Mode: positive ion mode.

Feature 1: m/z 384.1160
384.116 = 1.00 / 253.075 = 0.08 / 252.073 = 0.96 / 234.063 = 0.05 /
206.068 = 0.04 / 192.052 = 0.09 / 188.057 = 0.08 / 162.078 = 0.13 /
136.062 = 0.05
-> [M+H]+, C14H17N5O8, O=C(O)CC(Nc1ncnc2c1ncn2C1OC(CO)C(O)C1O)C(=O)O, S-N6-succinyladenosine [level 2]. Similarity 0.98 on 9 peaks. Eluted at 96 s.

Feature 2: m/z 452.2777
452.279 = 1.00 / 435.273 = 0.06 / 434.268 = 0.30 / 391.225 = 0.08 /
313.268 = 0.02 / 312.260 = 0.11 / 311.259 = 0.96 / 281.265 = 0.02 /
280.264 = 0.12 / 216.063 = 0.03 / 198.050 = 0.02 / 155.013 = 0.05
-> LPE 16:1, C21H42NO7P, [M+H]+; lysophosphatidylethanolamine by its class-specific fragments. Double-bond position and branching are not determined. Eluted at 395 s.

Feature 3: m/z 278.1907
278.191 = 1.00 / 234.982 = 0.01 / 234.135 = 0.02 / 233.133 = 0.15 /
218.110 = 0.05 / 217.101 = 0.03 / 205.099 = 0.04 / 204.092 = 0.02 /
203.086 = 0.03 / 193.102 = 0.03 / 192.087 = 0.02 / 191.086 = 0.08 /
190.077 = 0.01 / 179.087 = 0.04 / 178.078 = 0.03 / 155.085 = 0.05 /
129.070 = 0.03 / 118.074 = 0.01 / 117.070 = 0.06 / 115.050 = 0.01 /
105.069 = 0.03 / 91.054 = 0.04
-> The ion is C20H24N+. Class: Dibenzocycloheptenes. Estimated probability 1.00. Eluted at 260 s.

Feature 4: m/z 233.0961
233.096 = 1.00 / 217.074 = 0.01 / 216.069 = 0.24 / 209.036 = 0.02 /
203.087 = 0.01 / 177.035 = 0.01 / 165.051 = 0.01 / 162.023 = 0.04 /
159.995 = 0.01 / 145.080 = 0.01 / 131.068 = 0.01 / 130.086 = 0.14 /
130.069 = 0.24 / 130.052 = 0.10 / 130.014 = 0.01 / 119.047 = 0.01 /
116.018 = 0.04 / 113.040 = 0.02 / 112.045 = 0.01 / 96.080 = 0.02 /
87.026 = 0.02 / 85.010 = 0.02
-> The ion is C9H17N2O3S+. Estimated probability 0.94. Eluted at 107 s.

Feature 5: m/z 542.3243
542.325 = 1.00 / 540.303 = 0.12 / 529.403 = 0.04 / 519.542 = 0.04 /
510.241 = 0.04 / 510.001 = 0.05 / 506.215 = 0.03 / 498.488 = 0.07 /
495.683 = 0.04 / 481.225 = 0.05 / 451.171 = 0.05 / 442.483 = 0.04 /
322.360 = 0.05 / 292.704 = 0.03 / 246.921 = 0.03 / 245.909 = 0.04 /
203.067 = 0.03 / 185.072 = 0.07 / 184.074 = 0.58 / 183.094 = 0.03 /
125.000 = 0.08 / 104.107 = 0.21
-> Fragments are those of a lysophosphatidylcholine. Mass fits LPC 20:5, C28H48NO7P, as [M+H]+. Eluted at 393 s.

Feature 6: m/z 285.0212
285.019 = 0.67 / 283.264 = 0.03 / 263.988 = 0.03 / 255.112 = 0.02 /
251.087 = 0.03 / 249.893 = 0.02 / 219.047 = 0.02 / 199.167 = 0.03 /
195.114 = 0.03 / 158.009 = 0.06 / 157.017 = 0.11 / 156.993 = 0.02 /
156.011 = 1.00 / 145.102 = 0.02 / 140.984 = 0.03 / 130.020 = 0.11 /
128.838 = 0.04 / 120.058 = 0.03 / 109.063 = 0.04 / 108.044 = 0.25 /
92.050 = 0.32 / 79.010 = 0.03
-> The ion is C10H10ClN4O2S+. Class: Benzene and substituted derivatives. Estimated probability 1.00. Eluted at 148 s.

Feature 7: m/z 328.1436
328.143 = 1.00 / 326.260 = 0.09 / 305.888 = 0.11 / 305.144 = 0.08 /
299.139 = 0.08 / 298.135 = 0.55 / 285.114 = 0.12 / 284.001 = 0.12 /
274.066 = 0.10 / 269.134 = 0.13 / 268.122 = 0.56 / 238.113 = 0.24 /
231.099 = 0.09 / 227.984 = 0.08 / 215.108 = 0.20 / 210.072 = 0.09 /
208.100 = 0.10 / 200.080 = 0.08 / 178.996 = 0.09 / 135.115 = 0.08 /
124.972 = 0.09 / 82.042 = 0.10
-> No annotation. Eluted at 311 s.

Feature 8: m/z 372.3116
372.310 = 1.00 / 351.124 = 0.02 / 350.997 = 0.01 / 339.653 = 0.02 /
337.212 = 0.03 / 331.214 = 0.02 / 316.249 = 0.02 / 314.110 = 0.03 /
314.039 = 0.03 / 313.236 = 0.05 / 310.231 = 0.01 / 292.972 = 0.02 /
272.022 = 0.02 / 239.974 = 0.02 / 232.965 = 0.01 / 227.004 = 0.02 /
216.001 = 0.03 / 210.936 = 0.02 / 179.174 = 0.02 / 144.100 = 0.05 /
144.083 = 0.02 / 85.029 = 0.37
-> The ion is C21H42NO4+. Estimated probability 0.98. Eluted at 404 s.

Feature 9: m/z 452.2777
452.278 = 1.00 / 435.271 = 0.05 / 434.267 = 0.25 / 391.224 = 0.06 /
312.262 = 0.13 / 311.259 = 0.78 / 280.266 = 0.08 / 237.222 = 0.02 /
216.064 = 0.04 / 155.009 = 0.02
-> Level 3: LPE 16:1 | C21H42NO7P | [M+H]+. Double-bond position and branching are not determined. Eluted at 394 s.

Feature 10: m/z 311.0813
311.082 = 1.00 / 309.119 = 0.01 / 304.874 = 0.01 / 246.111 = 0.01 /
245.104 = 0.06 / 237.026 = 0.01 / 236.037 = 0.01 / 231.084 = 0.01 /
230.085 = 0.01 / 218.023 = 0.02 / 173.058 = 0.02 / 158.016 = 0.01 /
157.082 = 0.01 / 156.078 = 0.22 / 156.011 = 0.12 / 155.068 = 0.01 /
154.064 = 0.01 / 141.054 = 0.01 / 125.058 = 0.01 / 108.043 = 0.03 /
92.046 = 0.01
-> [M+H]+, C12H14N4O4S, COc1cc(NS(=O)(=O)c2ccc(N)cc2)nc(OC)n1, Sulfadimethoxine [level 2] No standard was run, so an isomer is possible. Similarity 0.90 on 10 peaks. Eluted at 199 s.

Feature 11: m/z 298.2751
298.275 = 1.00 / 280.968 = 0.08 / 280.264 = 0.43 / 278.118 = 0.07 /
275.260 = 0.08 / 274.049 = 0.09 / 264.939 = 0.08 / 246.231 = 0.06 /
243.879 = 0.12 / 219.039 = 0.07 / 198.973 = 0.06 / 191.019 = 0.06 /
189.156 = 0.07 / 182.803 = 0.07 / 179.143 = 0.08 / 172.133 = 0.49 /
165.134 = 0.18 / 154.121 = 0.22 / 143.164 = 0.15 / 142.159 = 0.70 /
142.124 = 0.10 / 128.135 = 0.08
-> The ion is C18H36NO2+. Estimated probability 0.97. Eluted at 302 s.

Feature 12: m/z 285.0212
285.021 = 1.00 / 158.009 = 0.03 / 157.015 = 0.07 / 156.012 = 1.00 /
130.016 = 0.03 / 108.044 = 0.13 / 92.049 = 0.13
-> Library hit: Sulfachloropyridazine; C10H9ClN4O2S; [M+H]+; Nc1ccc(S(=O)(=O)Nc2ccc(Cl)nn2)cc1. Could also be Sulfaclozine (Nc1ccc(S(=O)(=O)Nc2cncc(Cl)n2)cc1). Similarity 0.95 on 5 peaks. Eluted at 151 s.

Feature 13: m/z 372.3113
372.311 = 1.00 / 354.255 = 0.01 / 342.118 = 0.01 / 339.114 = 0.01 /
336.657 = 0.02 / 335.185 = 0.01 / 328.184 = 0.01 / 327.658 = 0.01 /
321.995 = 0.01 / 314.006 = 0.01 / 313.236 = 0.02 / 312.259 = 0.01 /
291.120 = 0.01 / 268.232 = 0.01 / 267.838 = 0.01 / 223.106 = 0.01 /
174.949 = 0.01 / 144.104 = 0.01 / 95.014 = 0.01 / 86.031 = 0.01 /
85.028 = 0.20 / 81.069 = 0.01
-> The ion is C21H42NO4+. Estimated probability 0.99. Eluted at 406 s.

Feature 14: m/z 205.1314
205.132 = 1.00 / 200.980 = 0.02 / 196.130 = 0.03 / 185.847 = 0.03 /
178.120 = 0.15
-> Ion C10H18N2NaO+, likely [M+Na]+ of C10H18N2O; structure open. This ion alone may not settle the call. Estimated probability 0.92. Eluted at 185 s.

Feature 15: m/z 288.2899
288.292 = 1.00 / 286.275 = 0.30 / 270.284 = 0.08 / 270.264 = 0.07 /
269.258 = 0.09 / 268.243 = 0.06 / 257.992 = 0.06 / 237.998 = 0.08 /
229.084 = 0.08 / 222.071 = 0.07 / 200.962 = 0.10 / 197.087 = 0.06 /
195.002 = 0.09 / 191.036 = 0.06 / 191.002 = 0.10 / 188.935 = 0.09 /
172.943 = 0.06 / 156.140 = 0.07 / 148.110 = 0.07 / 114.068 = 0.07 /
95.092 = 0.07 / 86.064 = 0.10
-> Unknown. Eluted at 333 s.

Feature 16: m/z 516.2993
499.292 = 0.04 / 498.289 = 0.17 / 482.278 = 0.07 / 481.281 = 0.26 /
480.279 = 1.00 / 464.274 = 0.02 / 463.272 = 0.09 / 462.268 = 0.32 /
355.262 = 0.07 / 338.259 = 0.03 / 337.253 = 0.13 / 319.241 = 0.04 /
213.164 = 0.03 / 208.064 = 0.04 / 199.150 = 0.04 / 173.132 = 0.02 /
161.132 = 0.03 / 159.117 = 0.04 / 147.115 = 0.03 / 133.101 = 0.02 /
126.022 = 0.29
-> taurohyocholic acid, C26H45NO7S, [M+H]+, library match (level 2). SMILES CC(CCC(=O)NCCS(=O)(=O)O)C1CCC2C3C(O)C(O)C4CC(O)CCC4(C)C3CCC12C Alternative with the same formula: Taurocholic acid (CC(CCC(=O)NCCS(=O)(=O)O)C1CCC2C3C(O)CC4CC(O)CCC4(C)C3CC(O)C12C). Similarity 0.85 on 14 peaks. Eluted at 219 s.

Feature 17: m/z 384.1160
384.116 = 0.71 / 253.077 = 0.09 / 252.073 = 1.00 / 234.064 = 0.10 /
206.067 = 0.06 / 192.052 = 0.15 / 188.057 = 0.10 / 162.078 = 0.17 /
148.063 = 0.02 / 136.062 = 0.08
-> Neutral formula C14H17N5O8 ([M+H]+); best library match S-N6-succinyladenosine, SMILES C(C(=O)O)C(Nc1ncnc2c1ncn2C1OC(CO)C(O)C1O)C(=O)O. No standard was run, so an isomer is possible. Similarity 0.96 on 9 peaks. Eluted at 95 s.

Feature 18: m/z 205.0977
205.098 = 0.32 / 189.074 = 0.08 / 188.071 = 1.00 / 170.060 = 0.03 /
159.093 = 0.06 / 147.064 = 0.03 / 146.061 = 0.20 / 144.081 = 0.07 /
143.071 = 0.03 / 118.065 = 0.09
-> Neutral formula C11H12N2O2 ([M+H]+); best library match Tryptophan, SMILES NC(Cc1c[nH]c2ccccc12)C(=O)O. The isomer O=C(O)CNCc1c[nH]c2ccccc12 fits about as well. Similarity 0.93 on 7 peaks. Eluted at 95 s.

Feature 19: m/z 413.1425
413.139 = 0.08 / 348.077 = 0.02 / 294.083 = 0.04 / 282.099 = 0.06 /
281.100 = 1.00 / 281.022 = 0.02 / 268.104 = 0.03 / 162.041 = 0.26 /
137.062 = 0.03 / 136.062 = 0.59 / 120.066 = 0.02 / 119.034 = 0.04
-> [M+H]+ of C15H20N6O8. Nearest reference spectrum N6-Threonylcarbamoyladenosine, C(O)C1OC(n2cnc3c(NC(=O)NC(C(=O)O)C(C)O)ncnc32)C(O)C1O; the fit is partial, so an isomer is as likely. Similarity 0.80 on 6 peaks. Eluted at 106 s.

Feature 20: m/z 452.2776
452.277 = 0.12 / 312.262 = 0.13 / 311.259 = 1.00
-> LPE 16:1, C21H42NO7P, [M+H]+; lysophosphatidylethanolamine by its class-specific fragments. Eluted at 385 s.

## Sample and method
Species: Mus musculus
MS platform: maXis
Preparation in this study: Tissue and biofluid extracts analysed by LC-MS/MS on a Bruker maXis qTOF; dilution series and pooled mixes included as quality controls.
Material: fetal intestine
Treatment: poly I:C, Streptococcus
Dataset: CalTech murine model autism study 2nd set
